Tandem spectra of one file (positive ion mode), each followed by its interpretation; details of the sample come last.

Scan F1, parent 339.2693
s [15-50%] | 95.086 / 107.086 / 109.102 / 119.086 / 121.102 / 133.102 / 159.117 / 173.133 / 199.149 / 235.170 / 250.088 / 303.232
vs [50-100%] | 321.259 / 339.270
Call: Ion formula probably C24H35O+. RT = 1062 s.
Fragment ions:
- m/z 339.270 C24H35O+ (precursor)
- m/z 321.259 C24H33+
- m/z 199.149 C15H19+
- m/z 173.133 C13H17+
- m/z 159.117 C12H15+
- m/z 133.102 C10H13+
- m/z 121.102 C9H13+
- m/z 119.086 C9H11+
- m/z 109.102 C8H13+
- m/z 107.086 C8H11+
- m/z 95.086 C7H11+

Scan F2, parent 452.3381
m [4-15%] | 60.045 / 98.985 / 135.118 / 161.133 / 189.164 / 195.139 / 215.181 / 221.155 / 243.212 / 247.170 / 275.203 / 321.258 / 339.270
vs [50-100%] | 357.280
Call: Composition C26H46NO5+; not identified further. Likely class: Steroids and steroid derivatives. RT = 1062 s.
Fragment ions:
- m/z 357.280 C24H37O2+
- m/z 339.270 C24H35O+
- m/z 321.258 C24H33+
- m/z 275.203 C18H27O2+
- m/z 247.170 C16H23O2+
- m/z 243.212 C18H27+
- m/z 221.155 C14H21O2+
- m/z 215.181 C16H23+
- m/z 195.139 C12H19O2+
- m/z 189.164 C14H21+
- m/z 161.133 C12H17+
- m/z 135.118 C10H15+

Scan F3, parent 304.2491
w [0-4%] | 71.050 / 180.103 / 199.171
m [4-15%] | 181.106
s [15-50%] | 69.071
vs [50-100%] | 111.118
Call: Composition C16H34NO4+; not identified further. RT = 1065 s.
Fragment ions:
- m/z 111.118 C8H15+
- m/z 69.071 C5H9+

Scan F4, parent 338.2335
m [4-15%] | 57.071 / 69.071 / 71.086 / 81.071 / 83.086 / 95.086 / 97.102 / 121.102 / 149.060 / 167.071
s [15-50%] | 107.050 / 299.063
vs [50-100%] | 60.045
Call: Composition C19H32NO4+; not identified further. RT = 1079 s.
Fragment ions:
- m/z 167.071 C9H11O3+
- m/z 149.060 C9H9O2+
- m/z 121.102 C9H13+
- m/z 107.050 C7H7O+
- m/z 97.102 C7H13+
- m/z 95.086 C7H11+
- m/z 83.086 C6H11+
- m/z 81.071 C6H9+
- m/z 71.086 C5H11+
- m/z 69.071 C5H9+
- m/z 60.045 C2H6NO+
- m/z 57.071 C4H9+

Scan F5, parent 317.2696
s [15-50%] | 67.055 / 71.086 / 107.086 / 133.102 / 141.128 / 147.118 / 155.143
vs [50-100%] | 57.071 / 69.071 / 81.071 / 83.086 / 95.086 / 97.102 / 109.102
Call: C18H36O4, [M+H]+: 9,10-Dihydroxystearic acid or an isomer (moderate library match). CCCCCCCCC(O)C(O)CCCCCCCC(=O)O Lipid shorthand: FA 18:0;O2. Chain, branch and double-bond positions are not determined. RT = 1086 s.
Fragment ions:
- m/z 109.102 C8H13+
- m/z 97.102 C7H13+
- m/z 95.086 C7H11+
- m/z 83.086 C6H11+
- m/z 81.071 C6H9+
- m/z 71.086 C5H11+
- m/z 69.071 C5H9+
- m/z 67.055 C5H7+
- m/z 57.071 C4H9+

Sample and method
Organism or sample type: Mus musculus
MS platform: Q-Exactive
Study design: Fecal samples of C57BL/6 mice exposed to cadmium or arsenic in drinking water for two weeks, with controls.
Material: feces
Strain: C57BL/6
Time: 2 weeks exposure
Medium: drinking water
Method: nanoLC Q-Exactive positive DDA
Project: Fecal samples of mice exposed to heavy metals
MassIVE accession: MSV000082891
